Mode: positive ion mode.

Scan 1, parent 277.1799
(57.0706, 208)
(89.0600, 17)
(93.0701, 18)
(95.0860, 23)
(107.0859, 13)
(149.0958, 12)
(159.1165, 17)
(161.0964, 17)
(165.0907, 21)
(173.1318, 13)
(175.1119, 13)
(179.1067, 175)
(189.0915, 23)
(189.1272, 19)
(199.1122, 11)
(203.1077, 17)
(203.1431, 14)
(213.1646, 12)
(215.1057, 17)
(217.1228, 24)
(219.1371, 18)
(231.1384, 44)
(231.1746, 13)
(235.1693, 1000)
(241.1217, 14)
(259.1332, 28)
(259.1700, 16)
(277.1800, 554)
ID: The ion is C17H25O3+. Estimated probability 0.99. Eluted at 503 s.
Peak formulas, by exact mass: 57.0706 C4H9+ | 179.1067 C11H15O2+ (loss of C6H10O) | 231.1384 C15H19O2+ (loss of C2H6O) | 235.1693 C15H23O2+ (loss of C2H2O) | 277.1800 precursor

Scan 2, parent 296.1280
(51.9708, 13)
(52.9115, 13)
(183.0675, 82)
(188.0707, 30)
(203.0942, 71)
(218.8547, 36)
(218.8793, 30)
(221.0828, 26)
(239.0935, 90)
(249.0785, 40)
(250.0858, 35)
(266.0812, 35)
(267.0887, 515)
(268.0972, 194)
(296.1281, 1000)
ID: C18H18NO3+; most likely C18H17NO3 as [M+H]+. No structure assigned. Estimated probability 0.73. Eluted at 505 s.
Peak formulas, by exact mass: 183.0675 C12H9NO+• | 188.0707 C11H10NO2+ | 203.0942 C12H13NO2+• | 239.0935 C15H13NO2+• | 250.0858 C16H12NO2+ (loss of C2H6O) | 266.0812 C16H12NO3+ (loss of C2H6) | 267.0887 C16H13NO3+• | 268.0972 C16H14NO3+ (loss of C2H4) | 296.1281 precursor

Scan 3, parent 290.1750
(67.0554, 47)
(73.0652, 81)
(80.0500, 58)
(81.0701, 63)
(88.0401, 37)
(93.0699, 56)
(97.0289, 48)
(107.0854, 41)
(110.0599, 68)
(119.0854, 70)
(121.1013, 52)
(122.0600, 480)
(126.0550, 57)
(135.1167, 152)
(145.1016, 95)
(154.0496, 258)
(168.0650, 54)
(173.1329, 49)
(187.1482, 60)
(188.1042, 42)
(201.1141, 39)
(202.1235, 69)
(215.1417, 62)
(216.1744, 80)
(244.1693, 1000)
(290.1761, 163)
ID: The ion is C17H24NO3+. Estimated probability 1.00. Eluted at 507 s.
Peak formulas, by exact mass: 73.0652 C4H9O+ | 80.0500 C5H6N+ | 81.0701 C6H9+ | 93.0699 C7H9+ | 97.0289 C5H5O2+ | 107.0854 C8H11+ | 110.0599 C6H8NO+ | 119.0854 C9H11+ | 121.1013 C9H13+ | 122.0600 C7H8NO+ | 126.0550 C6H8NO2+ | 135.1167 C10H15+ | 145.1016 C11H13+ | 154.0496 C7H8NO3+ | 168.0650 C8H10NO3+ | 173.1329 C13H17+ | 187.1482 C14H19+ | 202.1235 C13H16NO+ (loss of C4H8O2) | 216.1744 C15H22N+ (loss of C2H2O3) | 244.1693 C16H22NO+ (loss of CH2O2) | 290.1761 precursor

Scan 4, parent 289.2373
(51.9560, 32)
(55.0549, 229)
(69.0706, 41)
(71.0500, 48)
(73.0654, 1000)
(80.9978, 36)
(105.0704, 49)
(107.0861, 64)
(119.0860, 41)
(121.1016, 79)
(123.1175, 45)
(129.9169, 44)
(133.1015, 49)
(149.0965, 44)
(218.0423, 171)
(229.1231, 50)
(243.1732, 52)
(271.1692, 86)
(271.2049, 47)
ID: The ion is C16H33O4+. Estimated probability 0.99. Eluted at 509 s.
Structure candidates for C16H32O4 [M+H]+, most likely first: 4-hydroxybutyl 12-hydroxydodecanoate, O=C(CCCCCCCCCCCO)OCCCCO (0.25) | something else (0.75)
Peak formulas, by exact mass: 55.0549 C4H7+ | 69.0706 C5H9+ | 71.0500 C4H7O+ | 73.0654 C4H9O+ | 105.0704 C8H9+ | 107.0861 C8H11+ | 119.0860 C9H11+ | 121.1016 C9H13+ | 123.1175 C9H15+ | 133.1015 C10H13+ | 149.0965 C10H13O+

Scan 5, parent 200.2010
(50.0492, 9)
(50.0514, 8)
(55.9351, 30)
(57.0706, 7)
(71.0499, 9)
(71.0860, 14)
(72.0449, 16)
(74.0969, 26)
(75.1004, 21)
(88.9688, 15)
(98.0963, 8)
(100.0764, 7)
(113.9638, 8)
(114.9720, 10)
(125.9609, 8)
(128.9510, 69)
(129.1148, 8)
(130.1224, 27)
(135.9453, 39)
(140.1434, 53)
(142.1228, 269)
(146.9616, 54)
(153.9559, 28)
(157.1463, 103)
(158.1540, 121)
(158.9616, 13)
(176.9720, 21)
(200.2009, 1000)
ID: C12H26NO+; most likely C12H25NO as [M+H]+. No structure assigned. Estimated probability 0.95. Eluted at 511 s.
Peak formulas, by exact mass: 71.0860 C5H11+ | 72.0449 C3H6NO+ | 74.0969 C4H12N+ | 130.1224 C7H16NO+ (loss of C5H10) | 140.1434 C9H18N+ (loss of C3H8O) | 142.1228 C8H16NO+ (loss of C4H10) | 158.1540 C9H20NO+ (loss of C3H6) | 200.2009 precursor

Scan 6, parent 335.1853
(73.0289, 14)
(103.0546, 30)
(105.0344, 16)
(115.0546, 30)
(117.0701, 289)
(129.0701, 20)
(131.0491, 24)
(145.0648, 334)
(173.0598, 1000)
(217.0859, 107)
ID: C19H27O5+; most likely C19H26O5 as [M+H]+. No structure assigned. Estimated probability 0.95. Eluted at 511 s.
Peak formulas, by exact mass: 117.0701 C9H9+ | 145.0648 C10H9O+ | 173.0598 C11H9O2+ | 217.0859 C13H13O3+

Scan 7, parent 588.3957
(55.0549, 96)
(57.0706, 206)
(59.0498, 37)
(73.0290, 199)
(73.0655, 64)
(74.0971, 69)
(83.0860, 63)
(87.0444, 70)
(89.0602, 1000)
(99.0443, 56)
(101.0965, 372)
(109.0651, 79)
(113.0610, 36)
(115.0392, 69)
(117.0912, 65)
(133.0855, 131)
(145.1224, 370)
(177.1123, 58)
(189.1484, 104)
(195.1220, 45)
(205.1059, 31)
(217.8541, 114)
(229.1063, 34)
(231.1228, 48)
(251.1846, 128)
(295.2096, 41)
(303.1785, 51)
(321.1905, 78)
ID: C27H58NO12+; most likely C27H54O12 as [M+NH4]+. No structure assigned. Estimated probability 0.98. Eluted at 515 s.
Peak formulas, by exact mass: 55.0549 C4H7+ | 57.0706 C4H9+ | 73.0290 C3H5O2+ | 73.0655 C4H9O+ | 83.0860 C6H11+ | 87.0444 C4H7O2+ | 89.0602 C4H9O2+ | 99.0443 C5H7O2+ | 101.0965 C6H13O+ | 109.0651 C7H9O+ | 115.0392 C5H7O3+ | 117.0912 C6H13O2+ | 133.0855 C6H13O3+ | 145.1224 C8H17O2+ | 177.1123 C8H17O4+ | 189.1484 C10H21O3+ | 195.1220 C8H19O5+ | 231.1228 C11H19O5+ | 321.1905 C15H29O7+

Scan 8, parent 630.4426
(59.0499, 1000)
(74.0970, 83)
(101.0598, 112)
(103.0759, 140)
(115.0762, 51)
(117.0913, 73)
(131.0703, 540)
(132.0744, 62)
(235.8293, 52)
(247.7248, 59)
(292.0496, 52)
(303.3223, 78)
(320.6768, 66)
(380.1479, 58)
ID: C30H64NO12+; most likely C30H60O12 as [M+NH4]+. No structure assigned. Estimated probability 0.92. Eluted at 518 s.
Structure candidates for C30H60O12 [M+NH4]+, most likely first: CC(O)COC(C)COC(C)COC(C)COC(C)COC(C)COC(C)COC(C)COC(C)COC(C)C(=O)O (in silico) (0.11) | CC(O)COC(C)COC(C)COC(C)COC(C)COC(C)COC(C)COC(C)COC(C)COCCC(=O)O (0.04) | something else (0.85)
Peak formulas, by exact mass: 59.0499 C3H7O+ | 101.0598 C5H9O2+ | 103.0759 C5H11O2+ | 115.0762 C6H11O2+ | 117.0913 C6H13O2+ | 131.0703 C6H11O3+

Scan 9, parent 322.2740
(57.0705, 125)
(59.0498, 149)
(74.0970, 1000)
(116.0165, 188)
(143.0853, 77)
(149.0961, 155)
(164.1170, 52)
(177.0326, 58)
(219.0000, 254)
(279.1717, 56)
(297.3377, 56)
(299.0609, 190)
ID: The ion is C20H36NO2+. Estimated probability 1.00. Eluted at 519 s.
Peak formulas, by exact mass: 57.0705 C4H9+ | 59.0498 C3H7O+ | 74.0970 C4H12N+ | 143.0853 C11H11+ | 149.0961 C10H13O+

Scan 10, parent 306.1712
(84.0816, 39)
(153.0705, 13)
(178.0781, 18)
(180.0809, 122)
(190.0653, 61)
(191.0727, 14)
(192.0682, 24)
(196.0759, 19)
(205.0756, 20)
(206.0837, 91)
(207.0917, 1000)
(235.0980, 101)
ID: Best ion formula, uncertain: C18H20N5+. Estimated probability 0.84. Eluted at 520 s.
Peak formulas, by exact mass: 180.0809 C13H10N+ | 190.0653 C14H8N+ | 207.0917 C14H11N2+ (loss of C4H9N3) | 235.0980 C14H11N4+ (loss of C4H9N)

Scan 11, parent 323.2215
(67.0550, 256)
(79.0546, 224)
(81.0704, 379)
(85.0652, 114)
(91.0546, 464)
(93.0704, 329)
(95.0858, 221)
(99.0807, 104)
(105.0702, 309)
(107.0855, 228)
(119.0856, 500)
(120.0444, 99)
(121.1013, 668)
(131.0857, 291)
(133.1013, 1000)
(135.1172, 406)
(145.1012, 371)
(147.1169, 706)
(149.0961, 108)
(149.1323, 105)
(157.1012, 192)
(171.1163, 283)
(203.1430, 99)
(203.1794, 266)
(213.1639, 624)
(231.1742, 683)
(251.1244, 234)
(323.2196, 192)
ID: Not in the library, but it fragments like MG 18:3 offset by -30.0470 = -C2H6. Likely C19H30O4, observed as [M+H]+. The scaffold is a hypothesis. Eluted at 520 s.
Peak formulas, by exact mass: 67.0550 C5H7+ | 79.0546 C6H7+ | 81.0704 C6H9+ | 85.0652 C5H9O+ | 91.0546 C7H7+ | 93.0704 C7H9+ | 95.0858 C7H11+ | 99.0807 C6H11O+ | 105.0702 C8H9+ | 107.0855 C8H11+ | 119.0856 C9H11+ | 121.1013 C9H13+ | 131.0857 C10H11+ | 133.1013 C10H13+ | 135.1172 C10H15+ | 145.1012 C11H13+ | 147.1169 C11H15+ | 149.1323 C11H17+ | 157.1012 C12H13+ | 171.1163 C13H15+ | 203.1794 C15H23+ | 213.1639 C16H21+ | 231.1742 C16H23O+ (loss of C3H8O3) | 323.2196 precursor

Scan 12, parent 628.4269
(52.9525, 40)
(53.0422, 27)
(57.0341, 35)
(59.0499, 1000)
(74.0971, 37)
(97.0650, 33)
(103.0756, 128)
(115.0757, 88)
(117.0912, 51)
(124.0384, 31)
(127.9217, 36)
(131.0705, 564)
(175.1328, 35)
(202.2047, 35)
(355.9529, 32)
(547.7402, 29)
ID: C30H62NO12+; most likely C30H58O12 as [M+NH4]+. No structure assigned. Estimated probability 0.97. Eluted at 523 s.
Peak formulas, by exact mass: 59.0499 C3H7O+ | 103.0756 C5H11O2+ | 115.0757 C6H11O2+ | 117.0912 C6H13O2+ | 131.0705 C6H11O3+

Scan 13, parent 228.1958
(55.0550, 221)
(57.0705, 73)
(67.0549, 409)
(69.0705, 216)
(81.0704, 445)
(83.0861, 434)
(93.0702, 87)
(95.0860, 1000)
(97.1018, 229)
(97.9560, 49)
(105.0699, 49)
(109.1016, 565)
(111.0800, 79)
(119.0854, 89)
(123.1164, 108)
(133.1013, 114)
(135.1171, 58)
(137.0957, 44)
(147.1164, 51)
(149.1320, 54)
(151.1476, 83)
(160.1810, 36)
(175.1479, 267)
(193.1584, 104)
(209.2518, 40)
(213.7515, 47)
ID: The ion is C13H26NO2+. Estimated probability 1.00. Eluted at 523 s.
Peak formulas, by exact mass: 55.0550 C4H7+ | 57.0705 C4H9+ | 67.0549 C5H7+ | 69.0705 C5H9+ | 81.0704 C6H9+ | 83.0861 C6H11+ | 93.0702 C7H9+ | 95.0860 C7H11+ | 97.1018 C7H13+ | 105.0699 C8H9+ | 109.1016 C8H13+ | 111.0800 C7H11O+ | 119.0854 C9H11+ | 123.1164 C9H15+ | 133.1013 C10H13+ (loss of C3H13NO2) | 135.1171 C10H15+ (loss of C3H11NO2) | 147.1164 C11H15+ (loss of C2H11NO2) | 149.1320 C11H17+ (loss of C2H9NO2) | 151.1476 C11H19+ (loss of C2H7NO2) | 175.1479 C13H19+ (loss of 2 H2O + NH3) | 193.1584 C13H21O+ (loss of H2O + NH3)

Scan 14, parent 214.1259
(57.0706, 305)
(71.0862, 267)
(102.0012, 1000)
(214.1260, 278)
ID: Octhilinone, CCCCCCCCn1sccc1=O; C11H19NOS, [M+H]+. No standard was run. Estimated probability 0.97. Eluted at 527 s.
Structure candidates for C11H19NOS [M+H]+, most likely first: Octhilinone, CCCCCCCCn1sccc1=O (0.97) | something else (0.03)
Peak formulas, by exact mass: 57.0706 C4H9+ from *CCCC | 71.0862 C5H11+ from *CCCCC | 102.0012 C3H4NOS+ | 214.1260 precursor

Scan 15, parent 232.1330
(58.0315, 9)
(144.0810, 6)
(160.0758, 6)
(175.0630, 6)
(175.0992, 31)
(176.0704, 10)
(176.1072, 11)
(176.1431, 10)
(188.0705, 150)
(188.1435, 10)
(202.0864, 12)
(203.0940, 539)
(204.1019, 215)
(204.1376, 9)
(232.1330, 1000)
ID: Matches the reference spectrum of 7-Diethylamino-4-methylcoumarin. Formula C14H17NO2, ion [M+H]+, structure CCN(CC)c1ccc2c(C)cc(=O)oc2c1. No standard was run, so an isomer is possible. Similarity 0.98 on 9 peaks. Eluted at 534 s.
Peak formulas, by exact mass: 144.0810 C10H10N+ (loss of C4H8O2) | 160.0758 C10H10NO+ (loss of C4H8O) | 176.0704 C10H10NO2+ (loss of C4H8) | 176.1072 C11H14NO+ (loss of C3H4O) | 176.1431 C12H18N+ (loss of C2O2) | 188.0705 C11H10NO2+ (loss of C3H8) | 188.1435 C13H18N+ (loss of CO2) | 202.0864 C12H12NO2+ (loss of C2H6) | 203.0940 C12H13NO2+• | 204.1019 C12H14NO2+ (loss of C2H4) | 232.1330 precursor

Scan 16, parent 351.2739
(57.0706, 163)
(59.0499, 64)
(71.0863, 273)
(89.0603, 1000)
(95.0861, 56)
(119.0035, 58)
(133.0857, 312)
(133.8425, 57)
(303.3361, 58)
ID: C18H39O6+; most likely C18H38O6 as [M+H]+. No structure assigned. Class: Organooxygen compounds. Estimated probability 0.95. Eluted at 536 s.
Structure candidates for C18H38O6 [M+H]+, most likely first: 3,6,9,12,15-Pentaoxatricosan-1-ol, CCCCCCCCOCCOCCOCCOCCOCCO (0.46) | something else (0.54)
Peak formulas, by exact mass: 57.0706 C4H9+ | 59.0499 C3H7O+ | 71.0863 C5H11+ | 89.0603 C4H9O2+ | 95.0861 C7H11+ | 133.0857 C6H13O3+

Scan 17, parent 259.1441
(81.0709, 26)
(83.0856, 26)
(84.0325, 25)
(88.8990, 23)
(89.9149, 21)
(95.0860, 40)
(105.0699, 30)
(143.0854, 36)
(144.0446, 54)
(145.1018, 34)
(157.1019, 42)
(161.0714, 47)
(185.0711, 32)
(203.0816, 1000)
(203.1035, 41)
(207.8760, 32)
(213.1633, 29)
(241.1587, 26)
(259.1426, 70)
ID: Best ion formula, uncertain: C15H19N2O2+. Estimated probability 0.88. Eluted at 537 s.
Peak formulas, by exact mass: 95.0860 C7H11+ | 144.0446 C9H6NO+ | 157.1019 C12H13+ | 161.0714 C9H9N2O+ (loss of C6H10O) | 203.0816 C11H11N2O2+ (loss of C4H8) | 259.1426 precursor

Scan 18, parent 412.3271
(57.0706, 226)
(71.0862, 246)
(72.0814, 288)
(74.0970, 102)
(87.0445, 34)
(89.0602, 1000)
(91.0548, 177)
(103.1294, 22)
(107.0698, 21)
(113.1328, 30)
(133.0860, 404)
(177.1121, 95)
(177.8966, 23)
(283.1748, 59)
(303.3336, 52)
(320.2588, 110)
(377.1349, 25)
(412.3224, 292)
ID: The ion is C20H46NO7+. Estimated probability 0.99. Eluted at 537 s.
Peak formulas, by exact mass: 57.0706 C4H9+ | 71.0862 C5H11+ | 89.0602 C4H9O2+ | 91.0548 C7H7+ | 133.0860 C6H13O3+ | 177.1121 C8H17O4+ | 283.1748 C12H27O7+

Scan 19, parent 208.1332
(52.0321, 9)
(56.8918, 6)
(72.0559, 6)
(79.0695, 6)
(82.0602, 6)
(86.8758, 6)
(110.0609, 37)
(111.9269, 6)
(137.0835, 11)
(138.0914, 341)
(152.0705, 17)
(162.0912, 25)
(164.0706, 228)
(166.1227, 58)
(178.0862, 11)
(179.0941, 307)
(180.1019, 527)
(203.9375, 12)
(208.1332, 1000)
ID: The ion is C12H18NO2+. Class: Organooxygen compounds. Estimated probability 1.00. Eluted at 539 s.
Peak formulas, by exact mass: 110.0609 C6H8NO+ (loss of C6H10O) | 138.0914 C8H12NO+ (loss of C4H6O) | 162.0912 C10H12NO+ (loss of C2H6O) | 164.0706 C9H10NO2+ (loss of C3H8) | 166.1227 C10H16NO+ (loss of C2H2O) | 179.0941 C10H13NO2+• | 180.1019 C10H14NO2+ (loss of C2H4) | 208.1332 precursor

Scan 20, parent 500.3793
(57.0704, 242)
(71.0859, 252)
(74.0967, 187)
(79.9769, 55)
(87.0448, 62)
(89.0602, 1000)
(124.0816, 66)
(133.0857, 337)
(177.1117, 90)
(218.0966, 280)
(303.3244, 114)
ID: C24H54NO9+; most likely C24H50O9 as [M+NH4]+. No structure assigned. Estimated probability 0.95. Eluted at 540 s.
Structure candidates for C24H50O9 [M+NH4]+, most likely first: CCCCCCCCOCCOCCOCCOCCOCCOCCOCCOCCO (0.30) | CCCCC(CC)COCCOCCOCCOCCOCCOCCOCCOCCO (0.03) | something else (0.67)
Peak formulas, by exact mass: 57.0704 C4H9+ | 71.0859 C5H11+ | 87.0448 C4H7O2+ | 89.0602 C4H9O2+ | 133.0857 C6H13O3+ | 177.1117 C8H17O4+

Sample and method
Source given for the study: environmental samples
Instrument: Q Exactive HF
Preparation in this study: Solid phase extraction of river water on C18, HLB or PPL cartridges; analysis by LC-MS/MS on a Q Exactive HF.
Study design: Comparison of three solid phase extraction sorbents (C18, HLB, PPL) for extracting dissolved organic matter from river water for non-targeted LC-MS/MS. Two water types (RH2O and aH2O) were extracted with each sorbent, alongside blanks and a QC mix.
Sample: material: river water dissolved organic matter; extract: C18 solid phase extraction
Title: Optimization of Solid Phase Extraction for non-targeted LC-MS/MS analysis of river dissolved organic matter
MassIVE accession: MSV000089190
